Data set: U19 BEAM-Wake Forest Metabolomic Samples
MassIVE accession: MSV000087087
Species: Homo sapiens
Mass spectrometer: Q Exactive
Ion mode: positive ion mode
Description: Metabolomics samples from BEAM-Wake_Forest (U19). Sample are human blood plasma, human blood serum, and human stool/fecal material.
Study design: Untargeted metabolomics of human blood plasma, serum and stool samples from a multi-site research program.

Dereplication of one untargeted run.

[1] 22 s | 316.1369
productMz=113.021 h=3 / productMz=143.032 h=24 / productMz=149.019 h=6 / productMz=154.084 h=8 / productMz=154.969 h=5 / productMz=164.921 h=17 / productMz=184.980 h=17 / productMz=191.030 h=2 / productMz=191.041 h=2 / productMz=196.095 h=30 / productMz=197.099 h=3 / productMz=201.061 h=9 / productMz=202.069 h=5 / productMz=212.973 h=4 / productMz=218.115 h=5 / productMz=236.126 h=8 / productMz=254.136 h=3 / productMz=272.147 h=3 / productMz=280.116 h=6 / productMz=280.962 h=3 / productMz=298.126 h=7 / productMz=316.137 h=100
Likely formula C12H23NO7 ([M+Na]+, ion C12H23NNaO7+). Likely class: Carboxylic acids and derivatives.
Ranked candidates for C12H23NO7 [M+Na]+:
- CC(C)CC(NC(C=O)C(O)C(O)C(O)CO)C(=O)O (0.09)
- CCC(C)C(NC(C=O)C(O)C(O)C(O)CO)C(=O)O (in silico) (0.08)
- not listed (0.83)
Assigned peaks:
- m/z 316.137 C12H23NNaO7+ (precursor)
- m/z 298.126 C12H21NNaO6+ (H2O lost)
- m/z 272.147 C11H23NNaO5+ (CO2 lost)
- m/z 254.136 C11H21NNaO4+ (CH2O3 lost)
- m/z 236.126 C11H19NNaO3+ (CH4O4 lost)
- m/z 202.069 C6H13NNaO5+ (C6H10O2 lost)
- m/z 196.095 C8H15NNaO3+ (C4H8O4 lost)
- m/z 154.084 C6H13NNaO2+ (C6H10O5 lost)
- m/z 143.032 C4H8NaO4+ (C8H15NO3 lost)
- m/z 113.021 C3H6NaO3+

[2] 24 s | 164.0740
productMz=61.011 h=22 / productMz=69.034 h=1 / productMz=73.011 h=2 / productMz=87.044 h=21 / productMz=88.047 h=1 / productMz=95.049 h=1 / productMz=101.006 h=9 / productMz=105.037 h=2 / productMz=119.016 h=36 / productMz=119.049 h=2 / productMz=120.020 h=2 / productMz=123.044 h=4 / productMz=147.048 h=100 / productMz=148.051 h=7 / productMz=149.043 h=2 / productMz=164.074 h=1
Ion formula C6H14NO2S+; adduct and structure open. Likely class: Carboxylic acids and derivatives.
Assigned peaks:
- m/z 164.074 C6H14NO2S+ (precursor)
- m/z 147.048 C6H11O2S+ (NH3 lost)
- m/z 119.016 C4H7O2S+ (C2H7N lost)
- m/z 101.006 C4H5OS+ (C2H9NO lost)
- m/z 87.044 C4H7O2+ (C2H7NS lost)
- m/z 61.011 C2H5S+ (C4H9NO2 lost)

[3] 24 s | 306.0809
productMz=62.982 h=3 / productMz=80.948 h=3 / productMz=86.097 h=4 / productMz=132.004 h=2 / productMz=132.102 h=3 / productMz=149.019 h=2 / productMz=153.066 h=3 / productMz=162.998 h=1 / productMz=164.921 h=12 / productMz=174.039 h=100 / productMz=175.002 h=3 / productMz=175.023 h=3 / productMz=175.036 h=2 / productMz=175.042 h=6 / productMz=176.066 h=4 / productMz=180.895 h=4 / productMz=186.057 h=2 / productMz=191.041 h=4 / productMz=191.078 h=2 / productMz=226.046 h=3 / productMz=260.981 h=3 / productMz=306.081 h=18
Likely formula C10H13N5O5 ([M+Na]+, ion C10H13N5NaO5+).
Ranked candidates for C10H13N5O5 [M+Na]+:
- Guanosine, Nc1nc2c(ncn2C2OC(CO)C(O)C2O)c(=O)[nH]1 (0.26)
- Nc1c2ncn(C3OC(CO)C(O)C3O)c2nc[n+]1[O-] (0.03)
- not listed (0.71)
Assigned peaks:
- m/z 306.081 C10H13N5NaO5+ (precursor)
- m/z 191.041 C4H7N4O5+ (C6H6NNa lost)
- m/z 176.066 C5H10N3O4+ (C5H3N2NaO lost)
- m/z 174.039 C5H5N5NaO+ (C5H8O4 lost)

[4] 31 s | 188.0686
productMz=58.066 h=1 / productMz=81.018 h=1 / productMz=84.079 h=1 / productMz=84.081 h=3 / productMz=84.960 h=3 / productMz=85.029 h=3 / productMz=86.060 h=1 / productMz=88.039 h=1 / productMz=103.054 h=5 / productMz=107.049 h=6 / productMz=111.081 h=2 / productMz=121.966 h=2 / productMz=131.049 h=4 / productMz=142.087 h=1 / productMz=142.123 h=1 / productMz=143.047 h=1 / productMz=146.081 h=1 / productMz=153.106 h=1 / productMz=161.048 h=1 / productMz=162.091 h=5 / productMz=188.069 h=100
Ion formula C9H11NNaO2+; adduct and structure open. This ion alone may not settle the call.
Assigned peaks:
- m/z 188.069 C9H11NNaO2+ (precursor)
- m/z 143.047 C8H8NaO+ (CH3NO lost)
- m/z 131.049 C9H7O+ (H4NNaO lost)
- m/z 111.081 C7H11O+ (C2NNaO lost)
- m/z 107.049 C7H7O+ (C2H4NNaO lost)
- m/z 103.054 C8H7+ (CH4NNaO2 lost)
- m/z 88.039 C3H6NO2+ (C6H5Na lost)
- m/z 86.060 C4H8NO+ (C5H3NaO lost)
- m/z 85.029 C4H5O2+ (C5H6NNa lost)
- m/z 84.081 C5H10N+ (C4HNaO2 lost)
- m/z 58.066 C3H8N+ (C6H3NaO2 lost)

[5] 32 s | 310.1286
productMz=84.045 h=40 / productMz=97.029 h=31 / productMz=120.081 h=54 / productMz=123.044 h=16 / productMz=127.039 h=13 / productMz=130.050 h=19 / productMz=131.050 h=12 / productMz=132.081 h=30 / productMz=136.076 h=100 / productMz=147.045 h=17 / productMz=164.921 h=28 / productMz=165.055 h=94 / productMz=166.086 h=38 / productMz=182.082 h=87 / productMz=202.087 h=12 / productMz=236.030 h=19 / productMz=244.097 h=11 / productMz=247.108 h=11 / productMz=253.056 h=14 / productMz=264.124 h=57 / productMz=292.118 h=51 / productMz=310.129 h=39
Ion formula C15H20NO6+; adduct and structure open.
Assigned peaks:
- m/z 310.129 C15H20NO6+ (precursor)
- m/z 292.118 C15H18NO5+ (H2O lost)
- m/z 264.124 C14H18NO4+ (CH2O2 lost)
- m/z 244.097 C14H14NO3+ (CH6O3 lost)
- m/z 202.087 C12H12NO2+ (C3H8O4 lost)
- m/z 182.082 C9H12NO3+ (C6H8O3 lost)
- m/z 166.086 C9H12NO2+ (C6H8O4 lost)
- m/z 165.055 C9H9O3+ (C6H11NO3 lost)
- m/z 147.045 C9H7O2+ (C6H13NO4 lost)
- m/z 136.076 C8H10NO+ (C7H10O5 lost)
- m/z 132.081 C9H10N+ (C6H10O6 lost)
- m/z 131.050 C9H7O+ (C6H13NO5 lost)
- m/z 130.050 C5H8NO3+ (C10H12O3 lost)
- m/z 127.039 C6H7O3+ (C9H13NO3 lost)
- m/z 123.044 C7H7O2+ (C8H13NO4 lost)
- m/z 120.081 C8H10N+ (C7H10O6 lost)
- m/z 97.029 C5H5O2+
- m/z 84.045 C4H6NO+
